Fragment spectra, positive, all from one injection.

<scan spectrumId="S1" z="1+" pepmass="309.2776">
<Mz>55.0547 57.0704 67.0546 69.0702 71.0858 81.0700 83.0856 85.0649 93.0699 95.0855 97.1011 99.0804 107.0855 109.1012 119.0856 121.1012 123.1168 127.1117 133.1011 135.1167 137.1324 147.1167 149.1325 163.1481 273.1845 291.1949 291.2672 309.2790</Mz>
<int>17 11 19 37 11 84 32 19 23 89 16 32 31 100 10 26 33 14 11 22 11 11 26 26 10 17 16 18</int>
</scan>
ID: Composition C20H37O2+; not identified further. Likely class: Fatty Acyls. RT = 5.0 min.
Annotated peaks: 309.2790 C20H37O2+ (precursor); 291.2672 C20H35O+ (H2O lost); 163.1481 C12H19+ (C8H18O2 lost); 149.1325 C11H17+ (C9H20O2 lost); 147.1167 C11H15+ (C9H22O2 lost); 137.1324 C10H17+ (C10H20O2 lost); 135.1167 C10H15+ (C10H22O2 lost); 133.1011 C10H13+ (C10H24O2 lost); 127.1117 C8H15O+ (C12H22O lost); 123.1168 C9H15+ (C11H22O2 lost); 119.0856 C9H11+ (C11H26O2 lost); 109.1012 C8H13+; 107.0855 C8H11+; 99.0804 C6H11O+; 97.1011 C7H13+; 95.0855 C7H11+; 93.0699 C7H9+; 85.0649 C5H9O+; 83.0856 C6H11+; 81.0700 C6H9+; 71.0858 C5H11+; 69.0702 C5H9+; 67.0546 C5H7+; 57.0704 C4H9+; 55.0547 C4H7+

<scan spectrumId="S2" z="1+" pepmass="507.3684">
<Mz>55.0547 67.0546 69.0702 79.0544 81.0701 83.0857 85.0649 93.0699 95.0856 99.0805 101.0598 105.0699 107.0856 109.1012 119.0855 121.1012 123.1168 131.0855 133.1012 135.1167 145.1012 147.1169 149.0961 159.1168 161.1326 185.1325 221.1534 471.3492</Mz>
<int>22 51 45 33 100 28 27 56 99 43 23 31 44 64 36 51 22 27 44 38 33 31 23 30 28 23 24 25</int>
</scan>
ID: Composition C30H51O6+; not identified further. RT = 5.0 min.
Annotated peaks: 471.3492 C30H47O4+ (2 H2O lost); 221.1534 C14H21O2+; 185.1325 C14H17+; 161.1326 C12H17+; 159.1168 C12H15+; 149.0961 C10H13O+; 147.1169 C11H15+; 145.1012 C11H13+; 135.1167 C10H15+; 133.1012 C10H13+; 131.0855 C10H11+; 123.1168 C9H15+; 119.0855 C9H11+; 109.1012 C8H13+; 107.0856 C8H11+; 105.0699 C8H9+; 101.0598 C5H9O2+; 99.0805 C6H11O+; 95.0856 C7H11+; 93.0699 C7H9+; 85.0649 C5H9O+; 83.0857 C6H11+; 81.0701 C6H9+; 79.0544 C6H7+; 69.0702 C5H9+; 67.0546 C5H7+; 55.0547 C4H7+

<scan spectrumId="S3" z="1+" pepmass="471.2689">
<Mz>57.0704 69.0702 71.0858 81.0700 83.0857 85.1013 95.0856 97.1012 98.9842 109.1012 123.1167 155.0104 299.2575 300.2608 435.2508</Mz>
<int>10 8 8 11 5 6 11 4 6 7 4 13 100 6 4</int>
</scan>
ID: Lipid LPG 15:0 (C21H43O9P, [M+H]+); chains and positions are not fixed. RT = 5.0 min.
Annotated peaks: 435.2508 C21H40O7P+ (2 H2O lost); 299.2575 C18H35O3+ (C3H9O6P lost); 155.0104 C3H8O5P+; 123.1167 C9H15+; 109.1012 C8H13+; 98.9842 H4O4P+; 97.1012 C7H13+; 95.0856 C7H11+; 85.1013 C6H13+; 83.0857 C6H11+; 81.0700 C6H9+; 71.0858 C5H11+; 69.0702 C5H9+; 57.0704 C4H9+

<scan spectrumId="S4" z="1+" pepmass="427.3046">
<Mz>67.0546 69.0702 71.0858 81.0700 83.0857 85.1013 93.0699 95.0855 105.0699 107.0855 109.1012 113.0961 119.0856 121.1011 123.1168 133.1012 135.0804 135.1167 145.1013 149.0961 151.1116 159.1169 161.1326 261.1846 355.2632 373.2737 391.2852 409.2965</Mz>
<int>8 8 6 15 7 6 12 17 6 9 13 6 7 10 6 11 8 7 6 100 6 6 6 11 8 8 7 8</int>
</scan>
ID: Ion formula probably C24H43O6+. This ion alone may not settle the call. RT = 5.0 min.
Annotated peaks: 409.2965 C24H41O5+ (H2O lost); 391.2852 C24H39O4+ (2 H2O lost); 373.2737 C24H37O3+ (3 H2O lost); 355.2632 C24H35O2+ (H8O4 lost); 161.1326 C12H17+; 159.1169 C12H15+; 151.1116 C10H15O+; 149.0961 C10H13O+; 145.1013 C11H13+; 135.1167 C10H15+; 135.0804 C9H11O+; 133.1012 C10H13+; 123.1168 C9H15+; 119.0856 C9H11+; 113.0961 C7H13O+; 109.1012 C8H13+; 107.0855 C8H11+; 105.0699 C8H9+; 95.0855 C7H11+; 93.0699 C7H9+; 85.1013 C6H13+; 83.0857 C6H11+; 81.0700 C6H9+; 71.0858 C5H11+; 69.0702 C5H9+; 67.0546 C5H7+

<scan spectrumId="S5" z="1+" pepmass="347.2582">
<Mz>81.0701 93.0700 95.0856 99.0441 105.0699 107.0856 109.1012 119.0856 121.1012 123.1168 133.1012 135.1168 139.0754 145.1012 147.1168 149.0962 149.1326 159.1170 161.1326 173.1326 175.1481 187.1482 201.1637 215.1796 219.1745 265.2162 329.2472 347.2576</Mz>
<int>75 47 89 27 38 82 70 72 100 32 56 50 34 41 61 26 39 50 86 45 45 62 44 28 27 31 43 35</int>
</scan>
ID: Composition C22H35O3+; not identified further. RT = 4.9 min.
Annotated peaks: 347.2576 C22H35O3+ (precursor); 329.2472 C22H33O2+ (H2O lost); 265.2162 C17H29O2+ (C5H6O lost); 219.1745 C15H23O+ (C7H12O2 lost); 215.1796 C16H23+ (C6H12O3 lost); 201.1637 C15H21+ (C7H14O3 lost); 187.1482 C14H19+ (C8H16O3 lost); 175.1481 C13H19+ (C9H16O3 lost); 173.1326 C13H17+ (C9H18O3 lost); 161.1326 C12H17+ (C10H18O3 lost); 159.1170 C12H15+ (C10H20O3 lost); 149.1326 C11H17+ (C11H18O3 lost); 149.0962 C10H13O+ (C12H22O2 lost); 147.1168 C11H15+; 145.1012 C11H13+; 139.0754 C8H11O2+; 135.1168 C10H15+; 133.1012 C10H13+; 123.1168 C9H15+; 119.0856 C9H11+; 109.1012 C8H13+; 107.0856 C8H11+; 105.0699 C8H9+; 99.0441 C5H7O2+; 95.0856 C7H11+; 93.0700 C7H9+; 81.0701 C6H9+

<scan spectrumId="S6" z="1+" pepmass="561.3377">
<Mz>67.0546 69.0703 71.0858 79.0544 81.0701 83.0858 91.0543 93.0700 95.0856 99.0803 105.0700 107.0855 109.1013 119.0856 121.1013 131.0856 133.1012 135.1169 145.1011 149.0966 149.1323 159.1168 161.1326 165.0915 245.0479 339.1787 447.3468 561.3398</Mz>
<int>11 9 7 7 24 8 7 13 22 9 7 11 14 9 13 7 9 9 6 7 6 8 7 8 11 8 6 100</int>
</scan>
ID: C32H48O8, [M+H]+: CC(=O)OC1CC2C3(C)CCC(OC(=O)CC(=O)O)C(C)(C)C3CCC2(C)C2(C)CCC(C3(C)CCC(=O)O3)C12 or an isomer (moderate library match). RT = 4.9 min.
Annotated peaks: 561.3398 C32H49O8+ (precursor); 161.1326 C12H17+; 159.1168 C12H15+; 149.1323 C11H17+; 145.1011 C11H13+; 135.1169 C10H15+; 133.1012 C10H13+; 131.0856 C10H11+; 119.0856 C9H11+; 109.1013 C8H13+; 107.0855 C8H11+; 105.0700 C8H9+; 95.0856 C7H11+; 93.0700 C7H9+; 91.0543 C7H7+; 83.0858 C6H11+; 81.0701 C6H9+; 79.0544 C6H7+; 69.0703 C5H9+; 67.0546 C5H7+

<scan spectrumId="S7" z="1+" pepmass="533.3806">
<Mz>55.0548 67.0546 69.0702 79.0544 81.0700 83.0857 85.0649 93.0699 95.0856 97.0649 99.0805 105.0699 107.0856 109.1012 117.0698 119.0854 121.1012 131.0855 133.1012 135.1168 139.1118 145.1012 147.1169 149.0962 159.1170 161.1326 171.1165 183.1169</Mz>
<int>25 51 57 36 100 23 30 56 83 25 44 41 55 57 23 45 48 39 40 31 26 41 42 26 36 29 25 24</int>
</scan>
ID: Composition C32H53O6+; not identified further. RT = 4.9 min.
Annotated peaks: 183.1169 C14H15+; 171.1165 C13H15+; 161.1326 C12H17+; 159.1170 C12H15+; 149.0962 C10H13O+; 147.1169 C11H15+; 145.1012 C11H13+; 139.1118 C9H15O+; 135.1168 C10H15+; 133.1012 C10H13+; 131.0855 C10H11+; 119.0854 C9H11+; 117.0698 C9H9+; 109.1012 C8H13+; 107.0856 C8H11+; 105.0699 C8H9+; 99.0805 C6H11O+; 97.0649 C6H9O+; 95.0856 C7H11+; 93.0699 C7H9+; 85.0649 C5H9O+; 83.0857 C6H11+; 81.0700 C6H9+; 79.0544 C6H7+; 69.0702 C5H9+; 67.0546 C5H7+; 55.0548 C4H7+

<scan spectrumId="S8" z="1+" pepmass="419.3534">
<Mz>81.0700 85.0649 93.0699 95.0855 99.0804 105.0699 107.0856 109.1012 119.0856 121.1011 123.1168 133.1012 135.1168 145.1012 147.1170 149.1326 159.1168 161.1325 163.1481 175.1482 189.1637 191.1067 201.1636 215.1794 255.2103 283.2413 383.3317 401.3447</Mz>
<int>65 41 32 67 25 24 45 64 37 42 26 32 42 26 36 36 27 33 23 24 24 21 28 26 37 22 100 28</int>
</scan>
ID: Level 3: related to the [M+H]+ ion of Panaxadiol, CC1(C)CCCC(C)(C2CCC3(C)C2C(O)CC2C4(C)CCC(O)C(C)(C)C4CCC23C)O1, with -C3H6 (-42.0470 Da). That gives C27H46O3 ([M+H]+). The scaffold is a hypothesis. RT = 4.9 min.
Annotated peaks: 383.3317 C27H43O+ (2 H2O lost); 215.1794 C16H23+; 201.1636 C15H21+; 189.1637 C14H21+; 175.1482 C13H19+; 163.1481 C12H19+; 161.1325 C12H17+; 159.1168 C12H15+; 149.1326 C11H17+; 147.1170 C11H15+; 145.1012 C11H13+; 135.1168 C10H15+; 133.1012 C10H13+; 123.1168 C9H15+; 119.0856 C9H11+; 109.1012 C8H13+; 107.0856 C8H11+; 105.0699 C8H9+; 99.0804 C6H11O+; 95.0855 C7H11+; 93.0699 C7H9+; 85.0649 C5H9O+; 81.0700 C6H9+

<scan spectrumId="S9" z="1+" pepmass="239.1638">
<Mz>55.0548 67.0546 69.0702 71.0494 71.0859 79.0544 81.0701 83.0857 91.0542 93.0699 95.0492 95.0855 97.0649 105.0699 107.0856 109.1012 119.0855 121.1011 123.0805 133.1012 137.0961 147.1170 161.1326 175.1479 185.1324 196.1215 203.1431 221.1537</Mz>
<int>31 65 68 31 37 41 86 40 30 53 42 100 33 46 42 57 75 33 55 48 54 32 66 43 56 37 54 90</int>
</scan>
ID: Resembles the [M+H-2H2O]+ spectrum of FA 18:2;O3 (m/z 293.2111); the precursor differs by -C4H6. Ion formula C14H23O3+. The scaffold is a hypothesis. RT = 5.0 min.
Annotated peaks: 221.1537 C14H21O2+ (H2O lost); 203.1431 C14H19O+ (2 H2O lost); 185.1324 C14H17+ (3 H2O lost); 175.1479 C13H19+ (CH2O2 + H2O lost); 161.1326 C12H17+ (C2H6O3 lost); 147.1170 C11H15+ (C3H8O3 lost); 137.0961 C9H13O+ (C5H10O2 lost); 133.1012 C10H13+ (C4H10O3 lost); 123.0805 C8H11O+ (C6H12O2 lost); 119.0855 C9H11+ (C5H12O3 lost); 109.1012 C8H13+ (C6H10O3 lost); 107.0856 C8H11+ (C6H12O3 lost); 105.0699 C8H9+ (C6H14O3 lost); 97.0649 C6H9O+ (C8H14O2 lost); 95.0855 C7H11+ (C7H12O3 lost); 95.0492 C6H7O+ (C8H16O2 lost); 93.0699 C7H9+ (C7H14O3 lost); 91.0542 C7H7+ (C7H16O3 lost); 83.0857 C6H11+ (C8H12O3 lost); 81.0701 C6H9+ (C8H14O3 lost); 79.0544 C6H7+ (C8H16O3 lost); 71.0494 C4H7O+ (C10H16O2 lost); 69.0702 C5H9+ (C9H14O3 lost); 67.0546 C5H7+ (C9H16O3 lost); 55.0548 C4H7+ (C10H16O3 lost)

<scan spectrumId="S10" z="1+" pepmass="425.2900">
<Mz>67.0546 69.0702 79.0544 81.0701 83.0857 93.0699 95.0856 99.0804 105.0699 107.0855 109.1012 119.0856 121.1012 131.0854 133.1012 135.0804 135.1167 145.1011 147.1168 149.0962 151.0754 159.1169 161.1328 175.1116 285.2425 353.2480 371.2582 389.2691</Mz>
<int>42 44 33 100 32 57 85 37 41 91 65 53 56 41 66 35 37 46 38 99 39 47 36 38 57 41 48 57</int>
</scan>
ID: Ion C24H41O6+, likely [M+H]+ of C24H40O6; structure open. RT = 4.9 min.
Annotated peaks: 389.2691 C24H37O4+ (2 H2O lost); 371.2582 C24H35O3+ (3 H2O lost); 353.2480 C24H33O2+ (H8O4 lost); 285.2425 C17H33O3+ (C7H8O3 lost); 175.1116 C12H15O+; 161.1328 C12H17+; 159.1169 C12H15+; 151.0754 C9H11O2+; 149.0962 C10H13O+; 147.1168 C11H15+; 145.1011 C11H13+; 135.1167 C10H15+; 135.0804 C9H11O+; 133.1012 C10H13+; 131.0854 C10H11+; 119.0856 C9H11+; 109.1012 C8H13+; 107.0855 C8H11+; 105.0699 C8H9+; 99.0804 C6H11O+; 95.0856 C7H11+; 93.0699 C7H9+; 83.0857 C6H11+; 81.0701 C6H9+; 79.0544 C6H7+; 69.0702 C5H9+; 67.0546 C5H7+
Chance of each structure for C24H40O6 [M+H]+: muqubilone, CC(=O)CCCC(C)(C)C(=O)CCC(C)=CCCC1(C)CCC(C(C)C(=O)O)OO1 0.23; CCC1C(CCCCCCC2(C)CC(C)(CC(=O)O)OO2)C2C(O)C(O)C=C(C)C12 0.04; none of these 0.73

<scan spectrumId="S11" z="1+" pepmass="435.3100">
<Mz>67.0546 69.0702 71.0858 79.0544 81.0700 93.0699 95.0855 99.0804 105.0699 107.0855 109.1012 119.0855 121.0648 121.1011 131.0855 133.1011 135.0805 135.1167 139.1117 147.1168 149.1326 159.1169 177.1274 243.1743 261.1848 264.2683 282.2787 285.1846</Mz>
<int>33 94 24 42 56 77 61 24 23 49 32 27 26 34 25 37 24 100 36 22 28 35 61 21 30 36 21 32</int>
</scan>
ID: Composition C26H43O5+; not identified further. RT = 5.0 min.
Annotated peaks: 261.1848 C17H25O2+ (C9H18O3 lost); 243.1743 C17H23O+ (C9H20O4 lost); 177.1274 C12H17O+; 159.1169 C12H15+; 149.1326 C11H17+; 147.1168 C11H15+; 139.1117 C9H15O+; 135.1167 C10H15+; 135.0805 C9H11O+; 133.1011 C10H13+; 131.0855 C10H11+; 121.0648 C8H9O+; 119.0855 C9H11+; 109.1012 C8H13+; 107.0855 C8H11+; 105.0699 C8H9+; 99.0804 C6H11O+; 95.0855 C7H11+; 93.0699 C7H9+; 81.0700 C6H9+; 79.0544 C6H7+; 71.0858 C5H11+; 69.0702 C5H9+; 67.0546 C5H7+

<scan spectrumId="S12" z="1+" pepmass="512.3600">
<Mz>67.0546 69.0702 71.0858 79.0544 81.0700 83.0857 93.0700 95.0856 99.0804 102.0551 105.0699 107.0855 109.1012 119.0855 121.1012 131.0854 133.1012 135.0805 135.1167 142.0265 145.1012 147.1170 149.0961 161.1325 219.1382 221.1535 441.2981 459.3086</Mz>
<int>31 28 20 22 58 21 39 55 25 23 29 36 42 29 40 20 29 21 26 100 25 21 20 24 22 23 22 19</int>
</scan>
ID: Composition C28H50NO7+; not identified further. RT = 5.1 min.
Annotated peaks: 459.3086 C28H43O5+ (2 H2O + NH3 lost); 441.2981 C28H41O4+ (H9NO3 lost); 221.1535 C14H21O2+; 219.1382 C14H19O2+; 161.1325 C12H17+; 149.0961 C10H13O+; 147.1170 C11H15+; 145.1012 C11H13+; 142.0265 C6H6O4+•; 135.1167 C10H15+; 135.0805 C9H11O+; 133.1012 C10H13+; 131.0854 C10H11+; 119.0855 C9H11+; 109.1012 C8H13+; 107.0855 C8H11+; 105.0699 C8H9+; 99.0804 C6H11O+; 95.0856 C7H11+; 93.0700 C7H9+; 83.0857 C6H11+; 81.0700 C6H9+; 79.0544 C6H7+; 71.0858 C5H11+; 69.0702 C5H9+; 67.0546 C5H7+

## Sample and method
Organism or sample type: Homo sapiens
Mass spectrometer: Q Exactive
Preparation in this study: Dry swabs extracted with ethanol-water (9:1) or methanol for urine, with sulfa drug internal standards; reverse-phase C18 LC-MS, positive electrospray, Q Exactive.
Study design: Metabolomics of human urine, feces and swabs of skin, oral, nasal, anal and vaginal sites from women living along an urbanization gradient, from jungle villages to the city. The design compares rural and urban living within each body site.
Sample metadata: material: feces; clinical group: healthy; extract: ethanol-water (9:1); method: C18 positive ESI, Q Exactive
Title: Amerindians UrbanizationGradient
MassIVE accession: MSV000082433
